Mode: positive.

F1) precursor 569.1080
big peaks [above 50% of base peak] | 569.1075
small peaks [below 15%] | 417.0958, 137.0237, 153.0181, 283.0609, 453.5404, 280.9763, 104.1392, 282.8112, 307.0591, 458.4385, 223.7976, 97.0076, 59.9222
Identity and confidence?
Composition C31H21O11+; not identified further. (p = 0.95). RT 6.6 min.
Peak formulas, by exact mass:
  569.1075 = C31H21O11+ (precursor)
  417.0958 = C24H17O7+
  283.0609 = C16H11O5+
  153.0181 = C7H5O4+
  137.0237 = C7H5O3+

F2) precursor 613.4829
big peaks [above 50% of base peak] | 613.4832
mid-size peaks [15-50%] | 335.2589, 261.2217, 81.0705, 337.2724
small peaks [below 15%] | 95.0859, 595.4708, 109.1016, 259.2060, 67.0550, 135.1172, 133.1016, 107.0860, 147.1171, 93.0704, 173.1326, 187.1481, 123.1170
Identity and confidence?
C39H65O5+; most likely C39H64O5 as [M+H]+. No structure assigned. (p = 0.97). RT 6.6 min.
Peak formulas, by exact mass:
  613.4832 = C39H65O5+ (precursor)
  595.4708 = C39H63O4+ (H2O lost)
  335.2589 = C21H35O3+
  261.2217 = C18H29O+
  259.2060 = C18H27O+
  187.1481 = C14H19+
  173.1326 = C13H17+
  147.1171 = C11H15+
  135.1172 = C10H15+
  133.1016 = C10H13+
  123.1170 = C9H15+
  109.1016 = C8H13+
  107.0860 = C8H11+
  95.0859 = C7H11+
  93.0704 = C7H9+
  81.0705 = C6H9+
  67.0550 = C5H7+

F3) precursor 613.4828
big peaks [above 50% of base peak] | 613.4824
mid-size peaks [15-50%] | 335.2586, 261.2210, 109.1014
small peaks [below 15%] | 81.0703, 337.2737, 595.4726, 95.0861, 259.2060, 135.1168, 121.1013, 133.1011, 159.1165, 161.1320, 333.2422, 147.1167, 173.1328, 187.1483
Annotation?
C39H65O5+; most likely C39H64O5 as [M+H]+. No structure assigned. (p = 0.97). RT 6.6 min.
Peak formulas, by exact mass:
  613.4824 = C39H65O5+ (precursor)
  595.4726 = C39H63O4+ (H2O lost)
  337.2737 = C21H37O3+
  335.2586 = C21H35O3+
  333.2422 = C21H33O3+
  261.2210 = C18H29O+
  259.2060 = C18H27O+
  187.1483 = C14H19+
  173.1328 = C13H17+
  161.1320 = C12H17+
  159.1165 = C12H15+
  147.1167 = C11H15+
  135.1168 = C10H15+
  133.1011 = C10H13+
  121.1013 = C9H13+
  109.1014 = C8H13+
  95.0861 = C7H11+
  81.0703 = C6H9+

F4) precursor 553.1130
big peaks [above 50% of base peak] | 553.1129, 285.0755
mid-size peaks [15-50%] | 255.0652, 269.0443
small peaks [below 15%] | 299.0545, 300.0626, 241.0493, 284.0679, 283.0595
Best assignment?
Composition C31H21O10+; not identified further. (p = 0.99). RT 6.6 min.
Peak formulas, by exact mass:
  553.1129 = C31H21O10+ (precursor)
  300.0626 = C16H12O6+•
  299.0545 = C16H11O6+
  285.0755 = C16H13O5+
  283.0595 = C16H11O5+
  269.0443 = C15H9O5+
  255.0652 = C15H11O4+
  241.0493 = C14H9O4+

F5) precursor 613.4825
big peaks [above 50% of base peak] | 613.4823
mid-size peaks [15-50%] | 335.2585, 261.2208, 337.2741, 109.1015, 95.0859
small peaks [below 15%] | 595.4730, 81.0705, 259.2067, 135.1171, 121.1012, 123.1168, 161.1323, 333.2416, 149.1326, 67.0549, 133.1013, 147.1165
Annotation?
C39H65O5+; most likely C39H64O5 as [M+H]+. No structure assigned. (p = 0.98). RT 6.6 min.
Peak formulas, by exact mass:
  613.4823 = C39H65O5+ (precursor)
  595.4730 = C39H63O4+ (H2O lost)
  337.2741 = C21H37O3+
  335.2585 = C21H35O3+
  333.2416 = C21H33O3+
  261.2208 = C18H29O+
  259.2067 = C18H27O+
  161.1323 = C12H17+
  149.1326 = C11H17+
  147.1165 = C11H15+
  135.1171 = C10H15+
  133.1013 = C10H13+
  123.1168 = C9H15+
  121.1012 = C9H13+
  109.1015 = C8H13+
  95.0859 = C7H11+
  81.0705 = C6H9+
  67.0549 = C5H7+

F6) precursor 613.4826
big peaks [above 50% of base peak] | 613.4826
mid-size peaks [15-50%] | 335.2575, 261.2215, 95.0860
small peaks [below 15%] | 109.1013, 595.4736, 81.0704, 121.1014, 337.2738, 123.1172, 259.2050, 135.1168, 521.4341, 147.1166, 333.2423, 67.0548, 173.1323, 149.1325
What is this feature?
C39H65O5+; most likely C39H64O5 as [M+H]+. No structure assigned. (p = 0.97). RT 6.6 min.
Peak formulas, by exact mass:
  613.4826 = C39H65O5+ (precursor)
  595.4736 = C39H63O4+ (H2O lost)
  521.4341 = C36H57O2+ (C3H8O3 lost)
  337.2738 = C21H37O3+
  335.2575 = C21H35O3+
  333.2423 = C21H33O3+
  261.2215 = C18H29O+
  259.2050 = C18H27O+
  173.1323 = C13H17+
  149.1325 = C11H17+
  147.1166 = C11H15+
  135.1168 = C10H15+
  123.1172 = C9H15+
  121.1014 = C9H13+
  109.1013 = C8H13+
  95.0860 = C7H11+
  81.0704 = C6H9+
  67.0548 = C5H7+

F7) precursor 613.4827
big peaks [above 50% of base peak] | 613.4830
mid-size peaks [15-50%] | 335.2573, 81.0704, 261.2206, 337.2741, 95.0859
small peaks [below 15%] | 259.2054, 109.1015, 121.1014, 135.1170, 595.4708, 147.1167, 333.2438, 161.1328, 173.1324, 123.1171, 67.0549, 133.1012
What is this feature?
C39H65O5+; most likely C39H64O5 as [M+H]+. No structure assigned. (p = 0.98). RT 6.6 min.
Peak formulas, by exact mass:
  613.4830 = C39H65O5+ (precursor)
  595.4708 = C39H63O4+ (H2O lost)
  337.2741 = C21H37O3+
  335.2573 = C21H35O3+
  261.2206 = C18H29O+
  259.2054 = C18H27O+
  173.1324 = C13H17+
  161.1328 = C12H17+
  147.1167 = C11H15+
  135.1170 = C10H15+
  133.1012 = C10H13+
  123.1171 = C9H15+
  121.1014 = C9H13+
  109.1015 = C8H13+
  95.0859 = C7H11+
  81.0704 = C6H9+
  67.0549 = C5H7+

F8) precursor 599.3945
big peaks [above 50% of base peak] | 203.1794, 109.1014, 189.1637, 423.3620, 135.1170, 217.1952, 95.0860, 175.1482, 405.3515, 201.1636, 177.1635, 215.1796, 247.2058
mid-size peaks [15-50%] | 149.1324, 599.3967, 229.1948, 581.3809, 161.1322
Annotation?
Composition C36H55O7+; not identified further. (p = 1.00). RT 6.7 min.
Peak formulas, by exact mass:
  599.3967 = C36H55O7+ (precursor)
  423.3620 = C30H47O+
  405.3515 = C30H45+
  247.2058 = C17H27O+
  229.1948 = C17H25+
  217.1952 = C16H25+
  215.1796 = C16H23+
  203.1794 = C15H23+
  201.1636 = C15H21+
  189.1637 = C14H21+
  177.1635 = C13H21+
  175.1482 = C13H19+
  161.1322 = C12H17+
  149.1324 = C11H17+
  135.1170 = C10H15+
  109.1014 = C8H13+
  95.0860 = C7H11+

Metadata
Species: Baptisia tinctoria
Mass spectrometer: Orbitrap Fusion
This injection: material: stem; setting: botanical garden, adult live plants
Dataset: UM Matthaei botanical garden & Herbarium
Keywords: Plant peptides
